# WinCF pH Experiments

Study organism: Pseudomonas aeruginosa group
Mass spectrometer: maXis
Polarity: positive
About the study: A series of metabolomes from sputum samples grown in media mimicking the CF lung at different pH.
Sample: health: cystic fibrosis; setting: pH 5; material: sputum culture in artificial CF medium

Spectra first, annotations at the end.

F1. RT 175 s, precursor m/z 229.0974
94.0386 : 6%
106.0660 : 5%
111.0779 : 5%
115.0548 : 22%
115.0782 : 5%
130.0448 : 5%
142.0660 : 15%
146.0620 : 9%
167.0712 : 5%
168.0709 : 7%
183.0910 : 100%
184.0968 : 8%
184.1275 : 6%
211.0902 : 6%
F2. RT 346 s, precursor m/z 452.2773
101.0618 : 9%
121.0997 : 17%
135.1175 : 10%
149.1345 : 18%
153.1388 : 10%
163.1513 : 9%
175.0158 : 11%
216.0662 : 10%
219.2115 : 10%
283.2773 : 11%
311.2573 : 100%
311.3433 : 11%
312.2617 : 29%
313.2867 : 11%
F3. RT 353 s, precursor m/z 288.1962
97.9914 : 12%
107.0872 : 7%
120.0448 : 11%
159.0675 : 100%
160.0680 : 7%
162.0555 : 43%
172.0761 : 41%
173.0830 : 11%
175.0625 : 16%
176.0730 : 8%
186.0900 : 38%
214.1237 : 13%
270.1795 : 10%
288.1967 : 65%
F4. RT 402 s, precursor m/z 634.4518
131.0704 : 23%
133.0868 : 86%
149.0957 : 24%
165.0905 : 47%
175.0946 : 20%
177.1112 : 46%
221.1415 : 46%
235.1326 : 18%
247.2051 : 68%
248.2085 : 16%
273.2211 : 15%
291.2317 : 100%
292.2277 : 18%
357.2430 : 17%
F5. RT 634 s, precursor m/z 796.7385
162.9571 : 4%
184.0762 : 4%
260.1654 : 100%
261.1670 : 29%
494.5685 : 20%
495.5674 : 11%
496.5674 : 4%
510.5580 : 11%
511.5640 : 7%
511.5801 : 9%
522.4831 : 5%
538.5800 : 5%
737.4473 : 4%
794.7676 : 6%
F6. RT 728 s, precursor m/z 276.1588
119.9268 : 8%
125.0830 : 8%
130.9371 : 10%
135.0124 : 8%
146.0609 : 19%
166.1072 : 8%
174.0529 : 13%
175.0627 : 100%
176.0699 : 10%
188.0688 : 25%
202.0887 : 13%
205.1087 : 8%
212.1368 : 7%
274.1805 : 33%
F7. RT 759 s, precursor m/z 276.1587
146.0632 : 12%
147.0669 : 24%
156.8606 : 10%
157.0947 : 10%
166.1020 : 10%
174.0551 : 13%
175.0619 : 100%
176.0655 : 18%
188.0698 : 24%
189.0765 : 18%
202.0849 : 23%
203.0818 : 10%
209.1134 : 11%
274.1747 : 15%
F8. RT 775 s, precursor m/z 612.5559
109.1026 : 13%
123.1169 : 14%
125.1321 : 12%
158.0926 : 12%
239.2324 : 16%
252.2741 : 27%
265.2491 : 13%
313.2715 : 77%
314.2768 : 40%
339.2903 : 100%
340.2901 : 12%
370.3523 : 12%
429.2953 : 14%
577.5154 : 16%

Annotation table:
F1 (229.0974): Ion C13H13N2O2+, likely [M+H]+ of C13H12N2O2; structure open.
Annotated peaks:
  183.0910 C12H11N2+
  142.0660 C10H8N+
  115.0548 C9H7+
  106.0660 C7H8N+
F2 (452.2773): Level 3: LPE 16:1 | C21H42NO7P | [M+H]+. Double-bond position and branching are not determined.
Annotated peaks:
  311.2573 C19H35O3+
  219.2115 C16H27+
  175.0158 C6H8O4P+
  135.1175 C10H15+
F3 (288.1962): Composition C18H26NO2+; not identified further. Likely class: Quinolines and derivatives.
Annotated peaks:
  288.1967 C18H26NO2+ (precursor)
  214.1237 C14H16NO+
  186.0900 C12H12NO+
  175.0625 C10H9NO2+•
  173.0830 C11H11NO+•
  172.0761 C11H10NO+
  162.0555 C9H8NO2+
  159.0675 C10H9NO+•
  120.0448 C7H6NO+
F4 (634.4518): Composition C33H64NO10+; not identified further.
Annotated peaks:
  292.2277 C18H30NO2+
  291.2317 C19H31O2+
  273.2211 C19H29O+
  247.2051 C17H27O+
  235.1326 C14H19O3+
  221.1415 C13H19NO2+•
  177.1112 C8H17O4+
  165.0905 C10H13O2+
  149.0957 C10H13O+
  133.0868 C6H13O3+
  131.0704 C6H11O3+
F5 (796.7385): Composition C49H98NO6+; not identified further.
Annotated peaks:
  510.5580 C34H72NO+
  494.5685 C34H72N+
  260.1654 C16H22NO2+
F6 (276.1588): Ion C16H22NO3+, likely [M+H]+ of C16H21NO3; structure open. Likely class: Quinolines and derivatives.
Annotated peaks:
  176.0699 C10H10NO2+
  175.0627 C10H9NO2+•
  146.0609 C9H8NO+
Ranked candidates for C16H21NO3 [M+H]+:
  3-hydroxy-2-(7-hydroxyheptyl)-1H-quinolin-4-one, OCCCCCCCc1nc2ccccc2c(O)c1O (in silico) (10%)
  CCCC(O)CCCc1nc2ccccc2c(O)c1O (in silico) (9%)
  none of these (81%)
F7 (276.1587): Ion C16H22NO3+, likely [M+H]+ of C16H21NO3; structure open.
Annotated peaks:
  202.0849 C12H12NO2+
  188.0698 C11H10NO2+
  175.0619 C10H9NO2+•
  174.0551 C10H8NO2+
  147.0669 C9H9NO+•
F8 (612.5559): Head-group and chain ions give diacylglycerol: DG 16:0_18:1, C37H70O5, [M+NH4]+.
Annotated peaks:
  577.5154 C37H69O4+
  339.2903 C21H39O3+
  313.2715 C19H37O3+
  125.1321 C9H17+
  123.1169 C9H15+
